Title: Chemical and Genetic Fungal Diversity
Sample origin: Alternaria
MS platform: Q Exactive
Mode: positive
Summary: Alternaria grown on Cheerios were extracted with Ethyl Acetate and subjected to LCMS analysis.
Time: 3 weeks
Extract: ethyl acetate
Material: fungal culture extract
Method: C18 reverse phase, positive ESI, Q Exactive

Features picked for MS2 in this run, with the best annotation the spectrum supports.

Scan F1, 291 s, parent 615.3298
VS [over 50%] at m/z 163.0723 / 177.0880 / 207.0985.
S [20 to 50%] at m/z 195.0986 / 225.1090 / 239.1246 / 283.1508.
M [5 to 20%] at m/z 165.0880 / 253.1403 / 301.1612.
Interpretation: Not annotated.

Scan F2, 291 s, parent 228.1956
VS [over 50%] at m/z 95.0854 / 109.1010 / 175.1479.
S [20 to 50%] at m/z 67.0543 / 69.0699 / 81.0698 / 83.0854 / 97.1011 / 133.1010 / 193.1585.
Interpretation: Composition C13H26NO2+; not identified further. Class: Fatty Acyls. Estimated probability 1.00.
Assigned peaks: 193.1585 C13H21O+ (loss of H2O + NH3); 175.1479 C13H19+ (loss of 2 H2O + NH3); 133.1010 C10H13+ (loss of C3H13NO2); 109.1010 C8H13+; 97.1011 C7H13+; 95.0854 C7H11+; 83.0854 C6H11+; 81.0698 C6H9+; 69.0699 C5H9+; 67.0543 C5H7+

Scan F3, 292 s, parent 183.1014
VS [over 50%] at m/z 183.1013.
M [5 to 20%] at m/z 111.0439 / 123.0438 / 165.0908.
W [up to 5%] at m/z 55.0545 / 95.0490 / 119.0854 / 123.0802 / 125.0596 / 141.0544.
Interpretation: Ion C10H15O3+, likely [M+H]+ of C10H14O3; structure open. Estimated probability 0.96.
Assigned peaks: 183.1013 C10H15O3+ (precursor); 165.0908 C10H13O2+ (loss of H2O); 141.0544 C7H9O3+ (loss of C3H6); 125.0596 C7H9O2+ (loss of C3H6O); 123.0802 C8H11O+ (loss of C2H4O2); 123.0438 C7H7O2+ (loss of C3H8O); 119.0854 C9H11+ (loss of CH2O2 + H2O); 111.0439 C6H7O2+ (loss of C4H8O); 95.0490 C6H7O+ (loss of C4H8O2); 55.0545 C4H7+

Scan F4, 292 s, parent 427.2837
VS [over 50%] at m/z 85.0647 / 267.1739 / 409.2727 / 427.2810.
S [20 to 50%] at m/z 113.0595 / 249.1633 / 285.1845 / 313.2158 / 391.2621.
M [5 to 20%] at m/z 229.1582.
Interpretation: Unassigned.

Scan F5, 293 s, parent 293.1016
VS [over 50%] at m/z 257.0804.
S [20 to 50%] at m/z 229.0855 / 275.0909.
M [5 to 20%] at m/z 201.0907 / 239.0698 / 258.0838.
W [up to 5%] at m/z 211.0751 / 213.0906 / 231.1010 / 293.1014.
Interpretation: [M+H]+, C15H16O6, COc1cc(O)c2c(c1)C1=CC(O)C(O)CC1(C)OC2=O, Altenuene [level 2].
Assigned peaks: 293.1014 C15H17O6+ (precursor); 275.0909 C15H15O5+ (loss of H2O); 257.0804 C15H13O4+ (loss of 2 H2O); 239.0698 C15H11O3+ (loss of 3 H2O); 231.1010 C14H15O3+ (loss of CH2O3); 229.0855 C14H13O3+ (loss of CH2O2 + H2O); 213.0906 C14H13O2+ (loss of CH4O4); 211.0751 C14H11O2+ (loss of CH6O4); 201.0907 C13H13O2+ (loss of C2H4O4)

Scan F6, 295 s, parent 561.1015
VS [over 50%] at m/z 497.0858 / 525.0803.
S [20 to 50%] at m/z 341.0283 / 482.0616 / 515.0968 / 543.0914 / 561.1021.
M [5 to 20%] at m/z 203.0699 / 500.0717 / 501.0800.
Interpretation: Composition C29H21O12+; not identified further. Estimated probability 0.99.
Assigned peaks: 561.1021 C29H21O12+ (precursor); 543.0914 C29H19O11+ (loss of H2O); 525.0803 C29H17O10+ (loss of 2 H2O); 515.0968 C28H19O10+ (loss of CH2O2); 501.0800 C27H17O10+ (loss of C2H4O2); 500.0717 C27H16O10+•; 497.0858 C28H17O9+ (loss of CH2O2 + H2O); 482.0616 C27H14O9+•; 341.0283 C17H9O8+; 203.0699 C12H11O3+

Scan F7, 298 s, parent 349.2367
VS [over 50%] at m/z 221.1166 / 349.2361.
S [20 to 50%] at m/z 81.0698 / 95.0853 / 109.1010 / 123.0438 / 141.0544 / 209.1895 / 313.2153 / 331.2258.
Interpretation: Composition C21H33O4+; not identified further. Class: Prenol lipids. Estimated probability 1.00.
Assigned peaks: 349.2361 C21H33O4+ (precursor); 331.2258 C21H31O3+ (loss of H2O); 313.2153 C21H29O2+ (loss of 2 H2O); 221.1166 C13H17O3+; 209.1895 C14H25O+; 141.0544 C7H9O3+; 123.0438 C7H7O2+; 109.1010 C8H13+; 95.0853 C7H11+; 81.0698 C6H9+

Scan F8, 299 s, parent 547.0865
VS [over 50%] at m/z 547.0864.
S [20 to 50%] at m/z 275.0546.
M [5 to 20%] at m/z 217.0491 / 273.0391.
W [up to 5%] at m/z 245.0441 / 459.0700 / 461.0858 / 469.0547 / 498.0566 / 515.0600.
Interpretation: Ion C28H19O12+, likely [M+H]+ of C28H18O12; structure open. Estimated probability 0.93.
Assigned peaks: 547.0864 C28H19O12+ (precursor); 515.0600 C27H15O11+ (loss of CH4O); 498.0566 C27H14O10+•; 461.0858 C25H17O9+ (loss of C3H2O3); 459.0700 C25H15O9+ (loss of C3H4O3); 275.0546 C14H11O6+; 273.0391 C14H9O6+; 245.0441 C13H9O5+; 217.0491 C12H9O4+

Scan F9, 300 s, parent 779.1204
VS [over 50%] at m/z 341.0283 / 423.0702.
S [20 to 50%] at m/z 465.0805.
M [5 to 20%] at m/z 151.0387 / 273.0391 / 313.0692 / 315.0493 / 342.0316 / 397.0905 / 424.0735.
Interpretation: Unknown.

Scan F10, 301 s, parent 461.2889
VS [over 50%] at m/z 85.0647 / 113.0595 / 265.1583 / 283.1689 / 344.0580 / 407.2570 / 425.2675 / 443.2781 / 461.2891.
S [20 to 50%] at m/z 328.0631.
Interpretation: Composition C27H41O6+; not identified further. Estimated probability 1.00.
Assigned peaks: 461.2891 C27H41O6+ (precursor); 443.2781 C27H39O5+ (loss of H2O); 425.2675 C27H37O4+ (loss of 2 H2O); 407.2570 C27H35O3+ (loss of 3 H2O); 283.1689 C19H23O2+; 113.0595 C6H9O2+; 85.0647 C5H9O+

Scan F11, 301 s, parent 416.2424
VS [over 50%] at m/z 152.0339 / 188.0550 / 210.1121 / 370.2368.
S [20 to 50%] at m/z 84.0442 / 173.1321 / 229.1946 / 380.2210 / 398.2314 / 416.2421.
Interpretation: Ion C24H34NO5+, likely [M+H]+ of C24H33NO5; structure open. Estimated probability 0.99.
Assigned peaks: 416.2421 C24H34NO5+ (precursor); 398.2314 C24H32NO4+ (loss of H2O); 380.2210 C24H30NO3+ (loss of 2 H2O); 370.2368 C23H32NO3+ (loss of CH2O2); 229.1946 C17H25+; 210.1121 C11H16NO3+; 188.0550 C7H10NO5+; 173.1321 C13H17+; 152.0339 C7H6NO3+; 84.0442 C4H6NO+

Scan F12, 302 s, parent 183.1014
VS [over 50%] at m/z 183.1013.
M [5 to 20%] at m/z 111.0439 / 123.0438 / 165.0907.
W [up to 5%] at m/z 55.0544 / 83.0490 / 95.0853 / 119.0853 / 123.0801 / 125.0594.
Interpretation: Ion C10H15O3+, likely [M+H]+ of C10H14O3; structure open. Estimated probability 0.97.
Assigned peaks: 183.1013 C10H15O3+ (precursor); 165.0907 C10H13O2+ (loss of H2O); 125.0594 C7H9O2+ (loss of C3H6O); 123.0801 C8H11O+ (loss of C2H4O2); 123.0438 C7H7O2+ (loss of C3H8O); 119.0853 C9H11+ (loss of CH2O2 + H2O); 111.0439 C6H7O2+ (loss of C4H8O); 95.0853 C7H11+ (loss of C3H4O3); 83.0490 C5H7O+; 55.0544 C4H7+

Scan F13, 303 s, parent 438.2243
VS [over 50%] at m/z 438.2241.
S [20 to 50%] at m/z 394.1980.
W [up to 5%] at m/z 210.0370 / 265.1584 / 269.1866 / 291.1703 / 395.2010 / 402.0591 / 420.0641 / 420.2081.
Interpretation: Ion C24H33NNaO5+, likely [M+Na]+ of C24H33NO5; structure open. Estimated probability 0.94.
Assigned peaks: 438.2241 C24H33NNaO5+ (precursor); 394.1980 C22H29NNaO4+ (loss of C2H4O); 210.0370 C7H9NNaO5+

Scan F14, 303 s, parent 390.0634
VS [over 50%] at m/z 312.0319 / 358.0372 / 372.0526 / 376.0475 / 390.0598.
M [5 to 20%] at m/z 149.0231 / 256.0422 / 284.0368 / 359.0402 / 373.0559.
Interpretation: Unassigned.

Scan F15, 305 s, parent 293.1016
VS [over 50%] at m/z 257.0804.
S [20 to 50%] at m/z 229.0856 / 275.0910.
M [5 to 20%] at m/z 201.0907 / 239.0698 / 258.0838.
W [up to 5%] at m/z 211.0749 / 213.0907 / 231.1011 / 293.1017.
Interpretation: Putatively Altenuene (C15H16O6, [M+H]+): COc1cc(O)c2c(c1)C1=CC(O)C(O)CC1(C)OC2=O.
Assigned peaks: 293.1017 C15H17O6+ (precursor); 275.0910 C15H15O5+ (loss of H2O); 257.0804 C15H13O4+ (loss of 2 H2O); 239.0698 C15H11O3+ (loss of 3 H2O); 231.1011 C14H15O3+ (loss of CH2O3); 229.0856 C14H13O3+ (loss of CH2O2 + H2O); 213.0907 C14H13O2+ (loss of CH4O4); 211.0749 C14H11O2+ (loss of CH6O4); 201.0907 C13H13O2+ (loss of C2H4O4)

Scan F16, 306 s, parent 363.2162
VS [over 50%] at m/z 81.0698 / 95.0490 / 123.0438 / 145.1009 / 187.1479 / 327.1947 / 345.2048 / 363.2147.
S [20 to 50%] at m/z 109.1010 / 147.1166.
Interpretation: Composition C21H31O5+; not identified further. Estimated probability 1.00.
Assigned peaks: 363.2147 C21H31O5+ (precursor); 345.2048 C21H29O4+ (loss of H2O); 327.1947 C21H27O3+ (loss of 2 H2O); 187.1479 C14H19+; 147.1166 C11H15+; 145.1009 C11H13+; 123.0438 C7H7O2+; 109.1010 C8H13+; 95.0490 C6H7O+; 81.0698 C6H9+

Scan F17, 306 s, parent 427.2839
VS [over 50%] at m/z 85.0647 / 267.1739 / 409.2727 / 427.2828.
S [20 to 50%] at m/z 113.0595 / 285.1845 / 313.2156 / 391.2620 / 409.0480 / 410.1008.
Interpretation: Composition C27H39O4+; not identified further. Estimated probability 0.99.
Assigned peaks: 427.2828 C27H39O4+ (precursor); 409.2727 C27H37O3+ (loss of H2O); 391.2620 C27H35O2+ (loss of 2 H2O); 313.2156 C21H29O2+; 285.1845 C19H25O2+; 267.1739 C19H23O+; 113.0595 C6H9O2+; 85.0647 C5H9O+

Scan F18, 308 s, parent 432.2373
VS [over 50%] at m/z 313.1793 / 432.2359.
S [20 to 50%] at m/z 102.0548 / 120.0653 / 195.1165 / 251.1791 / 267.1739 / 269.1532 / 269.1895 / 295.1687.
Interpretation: Composition C24H34NO6+; not identified further. Estimated probability 0.99.
Assigned peaks: 432.2359 C24H34NO6+ (precursor); 313.1793 C20H25O3+; 295.1687 C20H23O2+; 269.1895 C19H25O+; 269.1532 C18H21O2+; 267.1739 C19H23O+; 251.1791 C19H23+; 195.1165 C15H15+; 120.0653 C4H10NO3+; 102.0548 C4H8NO2+

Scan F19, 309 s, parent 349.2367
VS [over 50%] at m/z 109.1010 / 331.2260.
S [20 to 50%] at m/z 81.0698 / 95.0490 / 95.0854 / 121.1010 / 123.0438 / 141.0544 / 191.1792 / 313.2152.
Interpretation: Composition C21H33O4+; not identified further. Class: Prenol lipids. Estimated probability 1.00.
Assigned peaks: 331.2260 C21H31O3+ (loss of H2O); 313.2152 C21H29O2+ (loss of 2 H2O); 191.1792 C14H23+; 141.0544 C7H9O3+; 123.0438 C7H7O2+; 121.1010 C9H13+; 109.1010 C8H13+; 95.0854 C7H11+; 95.0490 C6H7O+; 81.0698 C6H9+

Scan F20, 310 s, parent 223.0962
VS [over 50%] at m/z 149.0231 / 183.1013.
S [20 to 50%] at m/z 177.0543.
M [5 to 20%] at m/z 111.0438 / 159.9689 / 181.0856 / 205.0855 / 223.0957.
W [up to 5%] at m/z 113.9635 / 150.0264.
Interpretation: Composition C12H15O4+; not identified further. Estimated probability 1.00.
Assigned peaks: 223.0957 C12H15O4+ (precursor); 205.0855 C12H13O3+ (loss of H2O); 181.0856 C10H13O3+ (loss of C2H2O); 177.0543 C10H9O3+ (loss of C2H6O); 149.0231 C8H5O3+ (loss of C4H10O); 111.0438 C6H7O2+

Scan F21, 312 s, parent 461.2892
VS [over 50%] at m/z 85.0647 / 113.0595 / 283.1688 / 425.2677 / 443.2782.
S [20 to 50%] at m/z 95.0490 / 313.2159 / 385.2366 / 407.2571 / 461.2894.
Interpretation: Composition C27H41O6+; not identified further. Estimated probability 1.00.
Assigned peaks: 461.2894 C27H41O6+ (precursor); 443.2782 C27H39O5+ (loss of H2O); 425.2677 C27H37O4+ (loss of 2 H2O); 407.2571 C27H35O3+ (loss of 3 H2O); 385.2366 C24H33O4+ (loss of C3H8O2); 313.2159 C21H29O2+; 283.1688 C19H23O2+; 113.0595 C6H9O2+; 95.0490 C6H7O+; 85.0647 C5H9O+

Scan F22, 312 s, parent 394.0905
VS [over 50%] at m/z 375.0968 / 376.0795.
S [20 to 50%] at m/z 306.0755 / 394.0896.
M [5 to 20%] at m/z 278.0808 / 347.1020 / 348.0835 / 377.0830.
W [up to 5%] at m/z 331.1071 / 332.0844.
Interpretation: No annotation.

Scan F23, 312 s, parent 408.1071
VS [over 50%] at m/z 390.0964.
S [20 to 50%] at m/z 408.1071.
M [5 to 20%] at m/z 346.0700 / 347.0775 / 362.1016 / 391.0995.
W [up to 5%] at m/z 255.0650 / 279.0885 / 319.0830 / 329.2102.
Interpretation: Tentative composition C22H18NO7+. Estimated probability 0.68.
Assigned peaks: 408.1071 C22H18NO7+ (precursor); 390.0964 C22H16NO6+ (loss of H2O); 362.1016 C21H16NO5+ (loss of CH2O2); 346.0700 C20H12NO5+ (loss of C2H6O2)

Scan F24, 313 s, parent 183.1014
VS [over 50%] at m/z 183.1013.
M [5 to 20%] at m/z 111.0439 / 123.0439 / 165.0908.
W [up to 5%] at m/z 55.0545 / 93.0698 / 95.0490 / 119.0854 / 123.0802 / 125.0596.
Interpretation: Composition C10H15O3+; not identified further. Possibly formed in the source. Estimated probability 1.00.
Assigned peaks: 183.1013 C10H15O3+ (precursor); 165.0908 C10H13O2+ (loss of H2O); 125.0596 C7H9O2+ (loss of C3H6O); 123.0802 C8H11O+ (loss of C2H4O2); 123.0439 C7H7O2+ (loss of C3H8O); 119.0854 C9H11+ (loss of CH2O2 + H2O); 111.0439 C6H7O2+ (loss of C4H8O); 95.0490 C6H7O+ (loss of C4H8O2); 93.0698 C7H9+ (loss of C3H6O3); 55.0545 C4H7+

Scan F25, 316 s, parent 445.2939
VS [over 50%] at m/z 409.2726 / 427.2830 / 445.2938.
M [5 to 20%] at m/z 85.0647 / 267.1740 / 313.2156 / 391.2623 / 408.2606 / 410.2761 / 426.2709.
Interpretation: Composition C27H41O5+; not identified further. Estimated probability 1.00.
Assigned peaks: 445.2938 C27H41O5+ (precursor); 427.2830 C27H39O4+ (loss of H2O); 409.2726 C27H37O3+ (loss of 2 H2O); 391.2623 C27H35O2+ (loss of 3 H2O); 313.2156 C21H29O2+; 267.1740 C19H23O+; 85.0647 C5H9O+

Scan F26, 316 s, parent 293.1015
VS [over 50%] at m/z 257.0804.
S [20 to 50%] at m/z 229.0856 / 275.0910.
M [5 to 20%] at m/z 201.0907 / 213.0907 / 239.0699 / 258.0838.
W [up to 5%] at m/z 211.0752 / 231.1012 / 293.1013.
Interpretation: [M+H]+, C15H16O6, C12=CC(O)C(O)CC1(C)OC(=O)c1c(O)cc(OC)cc12, Altenuene [level 2].
Assigned peaks: 293.1013 C15H17O6+ (precursor); 275.0910 C15H15O5+ (loss of H2O); 257.0804 C15H13O4+ (loss of 2 H2O); 239.0699 C15H11O3+ (loss of 3 H2O); 231.1012 C14H15O3+ (loss of CH2O3); 229.0856 C14H13O3+ (loss of CH2O2 + H2O); 213.0907 C14H13O2+ (loss of CH4O4); 211.0752 C14H11O2+ (loss of CH6O4); 201.0907 C13H13O2+ (loss of C2H4O4)

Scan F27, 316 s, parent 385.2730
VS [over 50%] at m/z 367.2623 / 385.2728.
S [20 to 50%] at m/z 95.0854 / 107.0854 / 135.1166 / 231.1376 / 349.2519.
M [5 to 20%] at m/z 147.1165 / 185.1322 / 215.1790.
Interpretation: Composition C25H37O3+; not identified further. Estimated probability 1.00.
Assigned peaks: 385.2728 C25H37O3+ (precursor); 367.2623 C25H35O2+ (loss of H2O); 349.2519 C25H33O+ (loss of 2 H2O); 231.1376 C15H19O2+; 215.1790 C16H23+; 185.1322 C14H17+; 147.1165 C11H15+; 135.1166 C10H15+; 107.0854 C8H11+; 95.0854 C7H11+

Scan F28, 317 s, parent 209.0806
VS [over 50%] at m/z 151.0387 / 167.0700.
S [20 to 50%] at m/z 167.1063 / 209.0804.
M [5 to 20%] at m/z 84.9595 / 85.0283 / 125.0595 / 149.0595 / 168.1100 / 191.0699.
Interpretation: Ion C11H13O4+, likely [M+H]+ of C11H12O4; structure open. Estimated probability 0.95.
Assigned peaks: 209.0804 C11H13O4+ (precursor); 191.0699 C11H11O3+ (loss of H2O); 167.0700 C9H11O3+ (loss of C2H2O); 151.0387 C8H7O3+ (loss of C3H6O); 149.0595 C9H9O2+ (loss of C2H4O2); 125.0595 C7H9O2+ (loss of C4H4O2); 85.0283 C4H5O2+
Candidates for C11H12O4 [M+H]+, with the chance of each: Cc1cc(O)cc2c1C(=O)CC(C)(O)O2 (in silico): 0.08; 1-(2,4-dihydroxy-6-methylphenyl)butane-1,3-dione, CC(=O)CC(=O)c1c(C)cc(O)cc1O: 0.07; 2,5-dihydroxy-2,8-dimethyl-3H-chromen-4-one, Cc1ccc(O)c2c1OC(C)(O)CC2=O: 0.03; 2,5-dihydroxy-2,6-dimethyl-3H-chromen-4-one, Cc1ccc2c(c1O)C(=O)CC(C)(O)O2: 0.03; something else: 0.79

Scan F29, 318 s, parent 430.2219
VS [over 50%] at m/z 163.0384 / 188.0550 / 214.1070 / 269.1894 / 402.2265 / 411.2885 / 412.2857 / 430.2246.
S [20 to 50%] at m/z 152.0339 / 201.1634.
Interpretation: Not annotated.

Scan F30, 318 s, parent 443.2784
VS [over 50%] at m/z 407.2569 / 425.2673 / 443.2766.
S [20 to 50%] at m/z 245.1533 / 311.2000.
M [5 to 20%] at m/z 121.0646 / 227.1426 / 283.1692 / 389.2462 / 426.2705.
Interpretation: Composition C27H39O5+; not identified further. Estimated probability 1.00.
Assigned peaks: 443.2766 C27H39O5+ (precursor); 425.2673 C27H37O4+ (loss of H2O); 407.2569 C27H35O3+ (loss of 2 H2O); 389.2462 C27H33O2+ (loss of 3 H2O); 311.2000 C21H27O2+; 283.1692 C19H23O2+; 245.1533 C16H21O2+; 227.1426 C16H19O+; 121.0646 C8H9O+

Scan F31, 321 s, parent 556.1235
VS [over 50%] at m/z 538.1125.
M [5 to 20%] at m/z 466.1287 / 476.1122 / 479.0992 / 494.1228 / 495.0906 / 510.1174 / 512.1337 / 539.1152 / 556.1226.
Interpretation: Ion C30H22NO10+, likely [M+H]+ of C30H21NO10; structure open. Estimated probability 0.95.
Assigned peaks: 556.1226 C30H22NO10+ (precursor); 538.1125 C30H20NO9+ (loss of H2O); 512.1337 C29H22NO8+ (loss of CO2); 510.1174 C29H20NO8+ (loss of CH2O2); 494.1228 C29H20NO7+ (loss of CH2O3); 476.1122 C29H18NO6+ (loss of CH4O4); 466.1287 C28H20NO6+ (loss of C2H2O4)

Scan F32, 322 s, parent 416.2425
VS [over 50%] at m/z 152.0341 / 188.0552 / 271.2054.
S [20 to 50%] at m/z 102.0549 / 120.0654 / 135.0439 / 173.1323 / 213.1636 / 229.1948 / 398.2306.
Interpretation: Ion C24H34NO5+, likely [M+H]+ of C24H33NO5; structure open. Estimated probability 0.82.
Assigned peaks: 271.2054 C19H27O+; 229.1948 C17H25+; 213.1636 C16H21+; 188.0552 C7H10NO5+; 173.1323 C13H17+; 152.0341 C7H6NO3+; 135.0439 C8H7O2+; 120.0654 C4H10NO3+; 102.0549 C4H8NO2+

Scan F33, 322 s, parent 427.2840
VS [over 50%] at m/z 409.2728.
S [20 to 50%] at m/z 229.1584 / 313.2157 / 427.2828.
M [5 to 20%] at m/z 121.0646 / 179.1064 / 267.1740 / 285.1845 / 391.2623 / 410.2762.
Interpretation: Composition C27H39O4+; not identified further. Estimated probability 1.00.
Assigned peaks: 427.2828 C27H39O4+ (precursor); 409.2728 C27H37O3+ (loss of H2O); 391.2623 C27H35O2+ (loss of 2 H2O); 313.2157 C21H29O2+; 285.1845 C19H25O2+; 267.1740 C19H23O+; 229.1584 C16H21O+; 179.1064 C11H15O2+; 121.0646 C8H9O+

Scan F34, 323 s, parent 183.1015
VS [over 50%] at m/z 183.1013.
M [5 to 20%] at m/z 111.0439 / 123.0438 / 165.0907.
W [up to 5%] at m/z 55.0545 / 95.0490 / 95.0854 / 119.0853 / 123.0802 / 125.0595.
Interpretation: Ion C10H15O3+, likely [M+H]+ of C10H14O3; structure open. Estimated probability 0.97.
Assigned peaks: 183.1013 C10H15O3+ (precursor); 165.0907 C10H13O2+ (loss of H2O); 125.0595 C7H9O2+ (loss of C3H6O); 123.0802 C8H11O+ (loss of C2H4O2); 123.0438 C7H7O2+ (loss of C3H8O); 119.0853 C9H11+ (loss of CH2O2 + H2O); 111.0439 C6H7O2+ (loss of C4H8O); 95.0854 C7H11+ (loss of C3H4O3); 95.0490 C6H7O+ (loss of C4H8O2); 55.0545 C4H7+

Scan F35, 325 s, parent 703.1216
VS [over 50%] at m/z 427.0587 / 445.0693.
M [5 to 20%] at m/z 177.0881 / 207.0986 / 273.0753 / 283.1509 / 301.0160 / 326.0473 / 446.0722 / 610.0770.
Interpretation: No confident match or formula.

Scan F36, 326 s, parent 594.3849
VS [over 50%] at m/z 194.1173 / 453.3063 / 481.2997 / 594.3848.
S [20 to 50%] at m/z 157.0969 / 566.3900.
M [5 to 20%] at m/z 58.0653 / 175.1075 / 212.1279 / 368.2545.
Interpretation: Ion C30H52N5O7+, likely [M+H]+ of C30H51N5O7; structure open. Class: Peptidomimetics. Estimated probability 1.00.
Assigned peaks: 594.3848 C30H52N5O7+ (precursor); 566.3900 C29H52N5O6+ (loss of CO); 453.3063 C23H41N4O5+; 368.2545 C19H34N3O4+; 212.1279 C11H18NO3+; 194.1173 C11H16NO2+; 175.1075 C7H15N2O3+; 157.0969 C7H13N2O2+; 58.0653 C3H8N+
Candidates for C30H51N5O7 [M+H]+, with the chance of each: Destruxin B, CCC(C)C1N=C(O)C2CCCN2C(=O)C(CC(C)C)OC(=O)CCN=C(O)C(C)N(C)C(=O)C(C(C)C)N(C)C1=O: 0.11; Bursaphelocide-B, CCC(C)C1N=C(O)C2CCCN2C(=O)C(C(C)CC)OC(=O)CCN=C(O)C(C)N(C)C(=O)C(C(C)C)N(C)C1=O: 0.04; something else: 0.85

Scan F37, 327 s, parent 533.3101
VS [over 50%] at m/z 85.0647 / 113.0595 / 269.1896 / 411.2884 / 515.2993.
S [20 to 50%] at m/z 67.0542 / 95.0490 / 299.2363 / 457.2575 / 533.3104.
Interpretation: Composition C30H45O8+; not identified further. Estimated probability 0.99.
Assigned peaks: 533.3104 C30H45O8+ (precursor); 515.2993 C30H43O7+ (loss of H2O); 457.2575 C27H37O6+ (loss of C3H8O2); 411.2884 C27H39O3+; 299.2363 C21H31O+; 269.1896 C19H25O+; 113.0595 C6H9O2+; 95.0490 C6H7O+; 85.0647 C5H9O+; 67.0542 C5H7+

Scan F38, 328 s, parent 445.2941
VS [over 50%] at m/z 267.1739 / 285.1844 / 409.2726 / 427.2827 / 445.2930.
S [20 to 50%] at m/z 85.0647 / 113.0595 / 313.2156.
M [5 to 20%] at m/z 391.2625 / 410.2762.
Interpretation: Composition C27H41O5+; not identified further. Estimated probability 1.00.
Assigned peaks: 445.2930 C27H41O5+ (precursor); 427.2827 C27H39O4+ (loss of H2O); 409.2726 C27H37O3+ (loss of 2 H2O); 391.2625 C27H35O2+ (loss of 3 H2O); 313.2156 C21H29O2+; 285.1844 C19H25O2+; 267.1739 C19H23O+; 113.0595 C6H9O2+; 85.0647 C5H9O+
